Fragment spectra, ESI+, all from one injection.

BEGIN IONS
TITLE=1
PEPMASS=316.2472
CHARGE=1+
85.029 100 C4H5O2+
316.247 40 precursor
257.174 15 C14H25O4+ (C3H9N lost)
250.176 12
90.977 11
80.948 10
60.081 8 C3H10N+
95.086 5 C7H11+
237.184 5 C15H25O2+ (C2H9NO2 lost)
112.858 5
180.894 5
86.032 5
302.849 4
86.914 4
234.131 4
66.062 4
148.996 4
58.984 4
52.921 3
END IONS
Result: Fragments are those of a acylcarnitine. Mass fits CAR 10:0, C17H33NO4, as [M+H]+. Branching and the place of the chain on the backbone are not determined. Retention time: 4.1 min.

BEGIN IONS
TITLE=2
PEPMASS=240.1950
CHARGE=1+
95.086 100 C7H11+
81.070 63 C6H9+
100.112 58
69.070 46 C5H9+
198.221 39
97.101 38 C7H13+
83.086 37 C6H11+
187.147 35 C14H19+ (2 H2O + NH3 lost)
121.101 33 C9H13+
223.168 30 C14H23O2+ (NH3 lost)
67.055 30 C5H7+
159.969 28
111.117 28 C8H15+
240.195 26 precursor
57.071 21 C4H9+
109.101 21 C8H13+
60.045 18
107.086 18 C8H11+
126.128 16
131.974 15
55.055 14 C4H7+
145.101 13 C11H13+ (C3H13NO2 lost)
93.070 13 C7H9+
80.948 12
167.154 11
169.169 11
135.117 10 C10H15+
177.980 10
199.225 9
72.081 9
96.089 9
79.055 9 C6H7+
205.158 8 C14H21O+ (H2O + NH3 lost)
105.070 8 C8H9+
85.065 7 C5H9O+
57.034 7 C3H5O+
END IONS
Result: Composition C14H26NO2+; not identified further. (p = 0.99). Retention time: 4.2 min.

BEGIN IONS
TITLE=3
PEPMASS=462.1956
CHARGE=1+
209.117 100 C12H17O3+
251.127 69 C14H19O4+
210.120 16
269.137 12 C14H21O5+
252.130 10
270.140 3
END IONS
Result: C20H32NO11+; most likely C20H28O11 as [M+NH4]+. No structure assigned. (p = 0.99). Retention time: 3.9 min.

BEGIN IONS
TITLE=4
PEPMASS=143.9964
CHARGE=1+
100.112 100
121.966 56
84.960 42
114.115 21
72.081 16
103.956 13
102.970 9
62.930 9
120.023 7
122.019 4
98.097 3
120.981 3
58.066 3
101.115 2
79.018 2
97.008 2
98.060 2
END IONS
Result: Unassigned. Retention time: 4.0 min.

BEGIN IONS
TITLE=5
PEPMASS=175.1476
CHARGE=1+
175.147 100 precursor
119.085 28 C9H11+ (C4H8 lost)
81.070 22 C6H9+ (C7H10 lost)
147.116 21 C11H15+ (C2H4 lost)
106.992 21
133.101 20 C10H13+ (C3H6 lost)
93.070 18 C7H9+ (C6H10 lost)
105.070 16 C8H9+ (C5H10 lost)
125.002 15
95.086 14 C7H11+ (C6H8 lost)
128.950 13
91.054 12 C7H7+ (C6H12 lost)
107.967 11
151.937 10
91.018 7
133.094 7
158.002 6
56.905 6
END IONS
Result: Composition C13H19+; not identified further. Possibly formed in the source. (p = 1.00). Retention time: 4.1 min.

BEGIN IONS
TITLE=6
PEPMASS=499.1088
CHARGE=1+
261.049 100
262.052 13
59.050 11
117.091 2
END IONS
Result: No confident match or formula. Retention time: 4.0 min.

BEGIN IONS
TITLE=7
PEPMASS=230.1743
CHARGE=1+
212.164 100 C12H22NO2+ (H2O lost)
166.158 27 C11H20N+ (CH2O2 + H2O lost)
213.167 19
149.132 18 C11H17+ (CH7NO3 lost)
195.138 16 C12H19O2+ (H2O + NH3 lost)
194.153 13 C12H20NO+ (2 H2O lost)
167.142 8 C11H19O+ (CH5NO2 lost)
177.127 8 C12H17O+ (2 H2O + NH3 lost)
121.101 7 C9H13+
111.080 7 C7H11O+
95.086 7 C7H11+
107.085 6 C8H11+
83.086 6 C6H11+
184.169 5 C11H22NO+ (CH2O2 lost)
81.070 5 C6H9+
159.116 5 C12H15+ (H9NO3 lost)
97.065 5 C6H9O+
137.096 5 C9H13O+ (C3H11NO2 lost)
213.148 5 C12H21O3+ (NH3 lost)
93.070 4 C7H9+
208.955 4
135.116 3
69.070 3
125.096 3
150.135 3
150.098 3
157.057 3
205.062 3
84.089 3
200.797 2
79.055 2
88.890 2
99.081 2
80.078 2
END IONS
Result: C12H24NO3+; most likely C12H23NO3 as [M+H]+. No structure assigned. Class: Fatty Acyls. (p = 0.96). Retention time: 3.5 min.
Ranked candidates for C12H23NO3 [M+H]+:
  12-amino-12-oxododecanoic acid, NC(=O)CCCCCCCCCCC(=O)O (in silico) (0.21)
  other (0.79)

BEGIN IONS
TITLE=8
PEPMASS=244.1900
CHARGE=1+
226.179 100 C13H24NO2+ (H2O lost)
180.174 32 C12H22N+ (CH2O2 + H2O lost)
227.183 17
163.148 16 C12H19+ (CH7NO3 lost)
208.169 14 C13H22NO+ (2 H2O lost)
81.070 11 C6H9+
83.086 9 C6H11+
95.086 9 C7H11+
107.086 7 C8H11+
181.158 7 C12H21O+ (CH5NO2 lost)
121.101 6 C9H13+
97.101 6 C7H13+
198.185 6 C12H24NO+ (CH2O2 lost)
173.132 5 C13H17+ (H9NO3 lost)
181.177 5
93.070 4 C7H9+
69.070 4
55.055 3
124.112 3
67.055 3
57.070 3
111.080 3
164.151 3
97.065 2
138.127 2
100.076 2
71.086 2
209.172 2
END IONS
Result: C13H26NO3+; most likely C13H25NO3 as [M+H]+. No structure assigned. Class: Fatty Acyls. (p = 0.98). Retention time: 3.8 min.
Ranked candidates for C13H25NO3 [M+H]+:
  13-amino-13-oxotridecanoic acid, NC(=O)CCCCCCCCCCCC(=O)O (in silico) (0.21)
  other (0.79)

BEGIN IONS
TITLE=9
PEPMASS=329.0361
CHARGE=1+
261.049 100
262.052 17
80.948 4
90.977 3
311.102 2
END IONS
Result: Not annotated. Retention time: 4.0 min.

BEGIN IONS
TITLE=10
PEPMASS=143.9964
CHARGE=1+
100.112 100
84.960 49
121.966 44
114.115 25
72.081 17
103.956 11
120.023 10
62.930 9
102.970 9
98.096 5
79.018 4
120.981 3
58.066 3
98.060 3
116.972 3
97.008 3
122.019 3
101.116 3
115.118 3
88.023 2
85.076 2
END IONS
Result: Unassigned. Retention time: 3.8 min.

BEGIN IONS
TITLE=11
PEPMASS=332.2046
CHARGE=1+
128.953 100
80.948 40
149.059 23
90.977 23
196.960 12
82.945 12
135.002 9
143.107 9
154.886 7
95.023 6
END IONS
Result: No annotation. Retention time: 4.3 min.

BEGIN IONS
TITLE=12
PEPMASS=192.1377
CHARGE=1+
119.049 100 C8H7O+ (C4H11N lost)
192.138 76 precursor
120.052 10
100.076 6 C5H10NO+ (C7H8 lost)
128.019 3
72.045 3
109.065 2
END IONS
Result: Composition C12H18NO+; not identified further. Class: Benzene and substituted derivatives. (p = 1.00). Retention time: 3.9 min.

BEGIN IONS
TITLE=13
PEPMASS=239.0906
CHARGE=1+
197.080 100 C10H13O4+ (C2H2O lost)
221.080 56 C12H13O4+ (H2O lost)
123.080 19 C8H11O+
100.112 17
177.091 16 C11H13O2+ (CH2O3 lost)
179.070 16 C10H11O3+ (C2H4O2 lost)
195.101 15 C11H15O3+ (CO2 lost)
239.091 11 precursor
198.084 10
90.977 8
80.948 6
126.127 6
179.106 6
81.070 6 C6H9+
222.083 5
121.065 5 C8H9O+
95.086 5 C7H11+
105.033 5 C7H5O+
93.070 5 C7H9+
167.154 5
107.086 4 C8H11+
71.050 4 C4H7O+
193.851 4
96.081 4
227.174 4
55.019 4
234.960 4
121.101 4
237.017 4
54.060 3
69.070 3
67.055 3
60.025 3
END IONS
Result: C12H15O5+; most likely C12H14O5 as [M+H]+. No structure assigned. (p = 0.94). Retention time: 3.7 min.

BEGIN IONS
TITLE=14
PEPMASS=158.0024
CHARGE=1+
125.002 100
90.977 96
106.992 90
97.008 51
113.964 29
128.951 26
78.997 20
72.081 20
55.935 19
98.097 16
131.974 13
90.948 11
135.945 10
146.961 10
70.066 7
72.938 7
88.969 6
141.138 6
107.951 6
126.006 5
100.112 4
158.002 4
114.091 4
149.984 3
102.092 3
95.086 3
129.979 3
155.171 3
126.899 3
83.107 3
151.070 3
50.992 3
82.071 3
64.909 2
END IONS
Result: Unknown. Retention time: 3.9 min.

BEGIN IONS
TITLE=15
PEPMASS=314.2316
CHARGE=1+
85.029 100 C4H5O2+
314.231 38 precursor
149.060 28 C9H9O2+
64.978 15
90.977 12
60.081 10 C3H10N+
263.163 9
135.117 8 C10H15+
80.948 7
255.158 7 C14H23O4+ (C3H9N lost)
269.066 7
288.708 7
256.753 6
148.046 6
60.980 6
244.053 6
169.026 5
163.815 5
END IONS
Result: Lipid: CAR 10:1 (C17H31NO4, [M+H]+). The chain is known only by its carbons and double bonds. Retention time: 3.8 min.

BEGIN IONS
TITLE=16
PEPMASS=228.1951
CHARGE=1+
95.086 100 C7H11+
175.148 66 C13H19+ (2 H2O + NH3 lost)
109.101 66 C8H13+
81.070 45 C6H9+
83.086 42 C6H11+
67.055 31 C5H7+
97.101 29 C7H13+
193.158 27 C13H21O+ (H2O + NH3 lost)
133.101 23 C10H13+ (C3H13NO2 lost)
69.070 21 C5H9+
55.055 21 C4H7+
119.085 19 C9H11+
147.116 13 C11H15+ (C2H11NO2 lost)
228.195 13 precursor
93.070 12 C7H9+
111.080 11 C7H11O+
151.148 10 C11H19+ (C2H7NO2 lost)
176.151 10
137.096 10
97.065 9 C6H9O+
96.089 9
107.085 8 C8H11+
211.168 8 C13H23O2+ (NH3 lost)
135.116 8 C10H15+ (C3H11NO2 lost)
123.117 7 C9H15+
149.132 7 C11H17+ (C2H9NO2 lost)
105.070 7 C8H9+
85.065 7 C5H9O+
110.104 7
71.050 6 C4H7O+
121.101 6 C9H13+
91.054 5 C7H7+
123.080 5 C8H11O+
79.055 4 C6H7+
111.117 4 C8H15+
194.161 4
END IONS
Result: Composition C13H26NO2+; not identified further. Class: Fatty Acyls. (p = 1.00). Retention time: 4.1 min.

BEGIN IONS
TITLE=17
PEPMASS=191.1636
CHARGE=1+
59.050 100 C3H7O+
128.019 76
57.070 22 C4H9+
110.009 12
129.020 12
146.029 8
100.024 7
60.053 5
107.960 5
105.003 4
149.953 3
86.993 3
62.982 3
123.964 2
105.963 2
120.898 2
133.065 2
58.066 2
80.868 2
167.183 2
END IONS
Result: C10H23O3+; most likely C10H22O3 as [M+H]+. No structure assigned. Class: Organooxygen compounds. (p = 0.91). Retention time: 3.6 min.
Ranked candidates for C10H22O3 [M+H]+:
  1-(1-butoxypropan-2-yloxy)propan-2-ol, CCCCOCC(C)OCC(C)O (0.27)
  2-(2-butoxypropoxy)propan-1-ol, CCCCOC(C)COC(C)CO (0.05)
  3-(3-butoxypropoxy)propan-1-ol, CCCCOCCCOCCCO (in silico) (0.03)
  1-(2-butoxypropoxy)propan-2-ol, CCCCOC(C)COCC(C)O (0.03)
  other (0.62)

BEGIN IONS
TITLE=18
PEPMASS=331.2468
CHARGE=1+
295.226 100 C18H31O3+ (2 H2O lost)
277.215 66 C18H29O2+ (3 H2O lost)
128.953 48
121.101 46 C9H13+
139.111 45 C9H15O+
113.096 42 C7H13O+
80.948 41
85.101 37 C6H13+
81.070 35 C6H9+
95.086 35 C7H11+
147.117 27 C11H15+
149.059 24 C9H9O2+
93.070 21 C7H9+
203.127 20 C10H19O4+
165.127 17 C11H17O+
185.117 17 C10H17O3+
69.070 17 C5H9+
67.055 17 C5H7+
107.086 17 C8H11+
149.096 17 C10H13O+
278.219 16
211.132 15
82.945 14
90.977 14
97.065 14 C6H9O+
135.116 13 C10H15+
123.117 13 C9H15+
99.081 12 C6H11O+
71.086 12 C5H11+
109.101 11 C8H13+
259.204 10 C18H27O+ (H8O4 lost)
91.054 10 C7H7+
151.111 10 C10H15O+
296.229 9
183.138 9 C11H19O2+
133.101 9 C10H13+
END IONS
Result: C18H35O5+; most likely C18H34O5 as [M+H]+. No structure assigned. (p = 0.96). Retention time: 4.4 min.

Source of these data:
Organism or sample type: Homo sapiens
Acquired on: Q Exactive
Material: blood plasma
Study: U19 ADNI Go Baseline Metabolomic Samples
